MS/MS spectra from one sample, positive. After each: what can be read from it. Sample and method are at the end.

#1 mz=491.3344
223.131  13
251.130  13
293.173  16
294.174  9
307.188  410 <C16H28NaO4+>
308.190  64
321.204  232 <C17H30NaO4+>
322.208  60
323.213  12
363.244  10
488.359  27
489.353  11
491.335  1000 <C27H48NaO6+ (precursor)>
What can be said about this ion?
Likely formula C27H48O6 ([M+Na]+, ion C27H48NaO6+). Retention 5.8 min.

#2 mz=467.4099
147.117  65 <C11H15+>
149.132  1000 <C11H17+>
150.136  115
153.127  62 <C10H17O+>
163.148  60 <C12H19+>
167.143  255 <C11H19O+>
205.195  225 <C15H25+>
223.205  220 <C15H27O+>
241.217  52
353.320  59 <C26H41+>
371.331  169 <C26H43O+ (C3H12O3 lost)>
389.342  421
390.345  129
407.351  93 <C26H47O3+ (C3H8O lost)>
Which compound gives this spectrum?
Likely formula C29H54O4 ([M+H]+, ion C29H55O4+). Likely class: Fatty Acyls. Retention 7.1 min.
Ranked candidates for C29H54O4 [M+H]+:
8% 3-[(Z)-pentadec-10-enoyl]oxytetradecanoic acid, CCCCC=CCCCCCCCCC(=O)OC(CCCCCCCCCCC)CC(=O)O
5% C=CCCCCCCCCC(=O)OC(CCCCCCCCCCCCCCCC)C(=O)O (in silico)
5% 3-tridec-12-enoyloxyhexadecanoic acid, C=CCCCCCCCCCCC(=O)OC(CCCCCCCCCCCCC)CC(=O)O
5% 3-[(Z)-tetradec-9-enoyl]oxypentadecanoic acid, CCCCC=CCCCCCCCC(=O)OC(CCCCCCCCCCCC)CC(=O)O
3% C=CCCCCCCCCC(=O)OC(CCCCCCCCCCCCCCC)CC(=O)O (in silico)
74% other

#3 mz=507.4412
147.116  440 <C11H15+>
149.132  453 <C11H17+>
151.112  282 <C10H15O+>
161.132  430 <C12H17+>
163.147  290 <C12H19+>
165.127  268 <C11H17O+>
175.148  377 <C13H19+>
179.142  221 <C12H19O+>
189.163  197 <C14H21+>
245.227  1000 <C18H29+>
246.230  322
263.237  888 <C18H31O+>
264.240  271
324.326  275
Which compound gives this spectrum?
The ion is C32H59O4+. Likely class: Fatty Acyls. Retention 7.4 min.

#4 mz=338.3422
149.132  916 <C11H17+>
153.127  342 <C10H17O+>
156.139  215 <C9H18NO+>
163.148  413 <C12H19+>
167.143  215 <C11H19O+>
170.155  171
177.164  263 <C13H21+>
184.169  163 <C11H22NO+>
191.180  213
226.217  147 <C14H28NO+>
296.331  225 <C20H42N+ (C2H2O lost)>
303.306  634
321.316  473
338.342  1000 <C22H44NO+ (precursor)>
Best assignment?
Likely formula C22H43NO ([M+H]+, ion C22H44NO+). Likely class: Fatty Acyls. Retention 5.8 min.

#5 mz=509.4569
149.132  624 <C11H17+>
153.127  347 <C10H17O+>
163.148  319 <C12H19+>
167.143  403 <C11H19O+>
177.163  224 <C13H21+>
181.158  228 <C12H21O+>
191.179  195 <C14H23+>
195.174  170 <C13H23O+>
209.189  137 <C14H25O+>
247.242  930 <C18H31+>
248.245  185
265.253  1000 <C18H33O+>
266.256  219
283.263  338 <C18H35O2+>
Which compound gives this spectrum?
The ion is C32H61O4+. Likely class: Fatty Acyls. Retention 7.7 min.

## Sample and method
Mass spectrometer: maXis
Run details: material: synthetic acyl ester mixture with fatty acid C11:1; method: LC-MS/MS, maXis Q-ToF, positive mode; run type: standard
Data set: Synthetic mixtures of acyl esters
Repository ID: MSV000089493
